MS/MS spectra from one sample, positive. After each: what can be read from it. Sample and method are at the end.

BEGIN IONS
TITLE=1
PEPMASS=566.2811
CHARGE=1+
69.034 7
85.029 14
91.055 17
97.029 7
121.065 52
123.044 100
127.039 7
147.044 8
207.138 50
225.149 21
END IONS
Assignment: Likely formula C25H40O13 ([M+NH4]+, ion C25H44NO13+). Energy setting: 27.5.
Assigned peaks: 69.034 C4H5O+; 85.029 C4H5O2+; 91.055 C7H7+; 97.029 C5H5O2+; 121.065 C8H9O+; 123.044 C7H7O2+; 127.039 C6H7O3+; 147.044 C9H7O2+; 207.138 C13H19O2+; 225.149 C13H21O3+

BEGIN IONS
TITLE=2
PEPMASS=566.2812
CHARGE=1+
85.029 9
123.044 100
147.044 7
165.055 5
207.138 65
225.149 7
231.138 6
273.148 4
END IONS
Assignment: Likely formula C25H40O13 ([M+NH4]+, ion C25H44NO13+). Energy setting: 27.5.
Assigned peaks: 85.029 C4H5O2+; 123.044 C7H7O2+; 147.044 C9H7O2+; 165.055 C9H9O3+; 207.138 C13H19O2+; 225.149 C13H21O3+; 231.138 C15H19O2+; 273.148 C17H21O3+

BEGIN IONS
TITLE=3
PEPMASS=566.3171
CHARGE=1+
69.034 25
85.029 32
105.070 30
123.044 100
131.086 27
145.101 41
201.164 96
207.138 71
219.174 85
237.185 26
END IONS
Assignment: Likely formula C26H44O12 ([M+NH4]+, ion C26H48NO12+). Energy setting: 27.5.
Assigned peaks: 69.034 C4H5O+; 85.029 C4H5O2+; 105.070 C8H9+; 123.044 C7H7O2+; 131.086 C10H11+; 145.101 C11H13+; 201.164 C15H21+; 207.138 C13H19O2+; 219.174 C15H23O+; 237.185 C15H25O2+

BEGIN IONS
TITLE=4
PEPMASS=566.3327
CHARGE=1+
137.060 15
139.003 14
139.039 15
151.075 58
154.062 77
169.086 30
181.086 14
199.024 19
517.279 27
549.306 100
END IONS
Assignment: Best ion formula, uncertain: C30H48NO9+. Energy setting: 27.5.
Assigned peaks: 137.060 C8H9O2+; 139.039 C7H7O3+; 151.075 C9H11O2+; 154.062 C8H10O3+•; 169.086 C9H13O3+; 181.086 C10H13O3+; 199.024 C8H7O6+; 517.279 C29H41O8+ loss of CH7NO; 549.306 C30H45O9+ loss of NH3

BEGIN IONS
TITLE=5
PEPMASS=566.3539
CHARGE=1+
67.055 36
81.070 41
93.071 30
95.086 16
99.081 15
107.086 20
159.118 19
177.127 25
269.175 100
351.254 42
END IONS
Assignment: Likely formula C27H48O11 ([M+NH4]+, ion C27H52NO11+). Energy setting: 27.5.
Assigned peaks: 67.055 C5H7+; 81.070 C6H9+; 93.071 C7H9+; 95.086 C7H11+; 99.081 C6H11O+; 107.086 C8H11+; 159.118 C12H15+; 177.127 C12H17O+; 269.175 C15H25O4+

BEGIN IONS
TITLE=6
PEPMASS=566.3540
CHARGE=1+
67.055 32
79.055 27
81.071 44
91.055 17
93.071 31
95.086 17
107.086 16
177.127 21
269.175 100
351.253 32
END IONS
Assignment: Likely formula C27H48O11 ([M+NH4]+, ion C27H52NO11+). Energy setting: 27.5.
Assigned peaks: 67.055 C5H7+; 79.055 C6H7+; 81.071 C6H9+; 91.055 C7H7+; 93.071 C7H9+; 95.086 C7H11+; 107.086 C8H11+; 177.127 C12H17O+; 269.175 C15H25O4+

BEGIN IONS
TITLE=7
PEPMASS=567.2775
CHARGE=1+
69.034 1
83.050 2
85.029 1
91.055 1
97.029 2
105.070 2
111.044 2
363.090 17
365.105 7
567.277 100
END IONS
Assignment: Likely formula C27H44O11 ([M+Na]+, ion C27H44NaO11+). Energy setting: 27.5.
Assigned peaks: 69.034 C4H5O+; 83.050 C5H7O+; 85.029 C4H5O2+; 91.055 C7H7+; 97.029 C5H5O2+; 105.070 C8H9+; 111.044 C6H7O2+; 363.090 C12H20NaO11+; 365.105 C12H22NaO11+; 567.277 C27H44NaO11+ precursor

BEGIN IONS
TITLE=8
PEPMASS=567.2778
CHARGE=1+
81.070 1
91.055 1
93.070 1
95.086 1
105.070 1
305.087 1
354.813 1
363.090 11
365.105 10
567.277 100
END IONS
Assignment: Likely formula C27H44O11 ([M+Na]+, ion C27H44NaO11+). Energy setting: 27.5.
Assigned peaks: 81.070 C6H9+; 91.055 C7H7+; 93.070 C7H9+; 95.086 C7H11+; 105.070 C8H9+; 305.087 C12H17O9+; 363.090 C12H20NaO11+; 365.105 C12H22NaO11+; 567.277 C27H44NaO11+ precursor

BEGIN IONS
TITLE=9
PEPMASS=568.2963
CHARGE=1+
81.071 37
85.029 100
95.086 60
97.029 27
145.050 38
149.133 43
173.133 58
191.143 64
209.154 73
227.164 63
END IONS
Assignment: Likely formula C25H42O13 ([M+NH4]+, ion C25H46NO13+). Energy setting: 27.5.
Assigned peaks: 81.071 C6H9+; 85.029 C4H5O2+; 95.086 C7H11+; 97.029 C5H5O2+; 145.050 C6H9O4+; 149.133 C11H17+; 173.133 C13H17+; 191.143 C13H19O+; 209.154 C13H21O2+; 227.164 C13H23O3+

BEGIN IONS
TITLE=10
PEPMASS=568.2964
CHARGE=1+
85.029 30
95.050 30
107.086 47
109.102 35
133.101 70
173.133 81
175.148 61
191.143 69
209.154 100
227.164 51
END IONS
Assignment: Likely formula C25H42O13 ([M+NH4]+, ion C25H46NO13+). Energy setting: 27.5.
Assigned peaks: 85.029 C4H5O2+; 95.050 C6H7O+; 107.086 C8H11+; 109.102 C8H13+; 133.101 C10H13+; 173.133 C13H17+; 175.148 C13H19+; 191.143 C13H19O+; 209.154 C13H21O2+; 227.164 C13H23O3+

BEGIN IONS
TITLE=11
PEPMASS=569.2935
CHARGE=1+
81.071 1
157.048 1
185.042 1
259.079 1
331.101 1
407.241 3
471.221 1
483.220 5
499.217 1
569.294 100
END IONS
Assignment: Likely formula C27H46O11 ([M+Na]+, ion C27H46NaO11+). Energy setting: 27.5.
Assigned peaks: 81.071 C6H9+; 157.048 C5H10NaO4+; 185.042 C6H10NaO5+; 259.079 C9H16NaO7+; 331.101 C12H20NaO9+; 407.241 C21H36NaO6+; 471.221 C21H36NaO10+ loss of C6H10O; 483.220 C22H36NaO10+ loss of C5H10O; 569.294 C27H46NaO11+ precursor

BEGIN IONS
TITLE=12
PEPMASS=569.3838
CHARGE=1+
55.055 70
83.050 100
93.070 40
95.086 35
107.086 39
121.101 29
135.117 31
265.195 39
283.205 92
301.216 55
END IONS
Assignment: The ion is C35H53O6+. Energy setting: 27.5.
Assigned peaks: 55.055 C4H7+; 83.050 C5H7O+; 93.070 C7H9+; 95.086 C7H11+; 107.086 C8H11+; 121.101 C9H13+; 135.117 C10H15+; 265.195 C20H25+; 283.205 C20H27O+; 301.216 C20H29O2+

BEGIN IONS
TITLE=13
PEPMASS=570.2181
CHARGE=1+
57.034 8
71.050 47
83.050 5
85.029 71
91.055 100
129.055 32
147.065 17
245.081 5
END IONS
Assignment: Likely formula C26H32O13 ([M+NH4]+, ion C26H36NO13+). Energy setting: 27.5.
Assigned peaks: 57.034 C3H5O+; 71.050 C4H7O+; 83.050 C5H7O+; 85.029 C4H5O2+; 91.055 C7H7+; 129.055 C6H9O3+; 147.065 C6H11O4+; 245.081 C14H13O4+
Chance of each structure for C26H32O13 [M+NH4]+: 7% benzyl 2-neohesperidosyloxy-6-hydroxybenzoate, CC1OC(OC2C(Oc3cccc(O)c3C(=O)OCc3ccccc3)OC(CO)C(O)C2O)C(O)C(O)C1O; 4% CC1OC(OCC2OC(Oc3ccc(C(=O)OCc4ccccc4)c(O)c3)C(O)C(O)C2O)C(O)C(O)C1O (in silico); 3% CC1OC(OC2C(O)C(CO)OC(Oc3cccc(O)c3C(=O)OCc3ccccc3)C2O)C(O)C(O)C1O; 3% CC1OC(OCC2OC(Oc3ccc(O)cc3C(=O)OCc3ccccc3)C(O)C(O)C2O)C(O)C(O)C1O (in silico); 83% none of these

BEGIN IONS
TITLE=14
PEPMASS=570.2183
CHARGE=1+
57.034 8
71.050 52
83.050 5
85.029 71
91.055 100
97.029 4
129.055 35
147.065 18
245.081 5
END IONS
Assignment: Likely formula C26H32O13 ([M+NH4]+, ion C26H36NO13+). Energy setting: 27.5.
Assigned peaks: 57.034 C3H5O+; 71.050 C4H7O+; 83.050 C5H7O+; 85.029 C4H5O2+; 91.055 C7H7+; 97.029 C5H5O2+; 129.055 C6H9O3+; 147.065 C6H11O4+; 245.081 C14H13O4+
Chance of each structure for C26H32O13 [M+NH4]+: 7% benzyl 2-neohesperidosyloxy-6-hydroxybenzoate, CC1OC(OC2C(Oc3cccc(O)c3C(=O)OCc3ccccc3)OC(CO)C(O)C2O)C(O)C(O)C1O; 4% CC1OC(OCC2OC(Oc3ccc(C(=O)OCc4ccccc4)c(O)c3)C(O)C(O)C2O)C(O)C(O)C1O (in silico); 3% CC1OC(OC2C(O)C(CO)OC(Oc3cccc(O)c3C(=O)OCc3ccccc3)C2O)C(O)C(O)C1O; 3% CC1OC(OCC2OC(Oc3ccc(O)cc3C(=O)OCc3ccccc3)C(O)C(O)C2O)C(O)C(O)C1O (in silico); 83% none of these

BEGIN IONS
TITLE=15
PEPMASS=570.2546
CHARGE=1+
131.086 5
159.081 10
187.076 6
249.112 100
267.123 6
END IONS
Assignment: Likely formula C27H36O12 ([M+NH4]+, ion C27H40NO12+). Class: Lignan glycosides. Energy setting: 27.5.
Assigned peaks: 131.086 C10H11+; 159.081 C11H11O+; 187.076 C12H11O2+; 249.112 C14H17O4+; 267.123 C14H19O5+
Chance of each structure for C27H36O12 [M+NH4]+: 23% Lyoniside, COc1cc(C2c3c(cc(OC)c(O)c3OC)CC(CO)C2COC2OCC(O)C(O)C2O)cc(OC)c1O; 6% COc1cc(C2c3c(cc(OC)c(O)c3OC)CC(COC3OCC(O)C(O)C3O)C2CO)cc(OC)c1O (in silico); 71% none of these

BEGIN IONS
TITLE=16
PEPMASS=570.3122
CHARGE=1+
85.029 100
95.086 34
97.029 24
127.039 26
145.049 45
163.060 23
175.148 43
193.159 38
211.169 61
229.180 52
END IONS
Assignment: Likely formula C25H44O13 ([M+NH4]+, ion C25H48NO13+). Energy setting: 27.5.
Assigned peaks: 85.029 C4H5O2+; 95.086 C7H11+; 97.029 C5H5O2+; 127.039 C6H7O3+; 145.049 C6H9O4+; 163.060 C6H11O5+; 175.148 C13H19+; 193.159 C13H21O+; 211.169 C13H23O2+; 229.180 C13H25O3+

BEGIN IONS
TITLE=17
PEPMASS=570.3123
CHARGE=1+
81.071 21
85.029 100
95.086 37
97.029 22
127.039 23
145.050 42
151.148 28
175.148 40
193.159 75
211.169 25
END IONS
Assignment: Likely formula C25H44O13 ([M+NH4]+, ion C25H48NO13+). Energy setting: 27.5.
Assigned peaks: 81.071 C6H9+; 85.029 C4H5O2+; 95.086 C7H11+; 97.029 C5H5O2+; 127.039 C6H7O3+; 145.050 C6H9O4+; 151.148 C11H19+; 175.148 C13H19+; 193.159 C13H21O+; 211.169 C13H23O2+

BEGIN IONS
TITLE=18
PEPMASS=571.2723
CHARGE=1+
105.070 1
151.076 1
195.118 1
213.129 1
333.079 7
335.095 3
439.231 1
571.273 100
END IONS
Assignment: The ion is C26H44NaO12+. Energy setting: 27.5.
Assigned peaks: 105.070 C8H9+; 151.076 C9H11O2+; 195.118 C15H15+; 333.079 C11H18NaO10+; 335.095 C11H20NaO10+; 439.231 C21H36NaO8+; 571.273 C26H44NaO12+ precursor

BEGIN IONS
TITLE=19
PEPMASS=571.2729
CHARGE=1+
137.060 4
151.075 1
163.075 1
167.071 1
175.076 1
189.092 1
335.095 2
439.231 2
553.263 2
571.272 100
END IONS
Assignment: Likely formula C26H44O12 ([M+Na]+, ion C26H44NaO12+). Energy setting: 27.5.
Assigned peaks: 137.060 C8H9O2+; 151.075 C9H11O2+; 163.075 C10H11O2+; 167.071 C9H11O3+; 175.076 C11H11O2+; 189.092 C12H13O2+; 335.095 C11H20NaO10+; 439.231 C21H36NaO8+; 553.263 C26H42NaO11+ loss of H2O; 571.272 C26H44NaO12+ precursor

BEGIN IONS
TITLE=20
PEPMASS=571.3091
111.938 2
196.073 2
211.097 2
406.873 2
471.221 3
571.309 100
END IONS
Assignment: Unknown. Energy setting: 27.5.

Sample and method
Organism listed for the study: Ardisia japonica
Acquired on: Q Exactive
Data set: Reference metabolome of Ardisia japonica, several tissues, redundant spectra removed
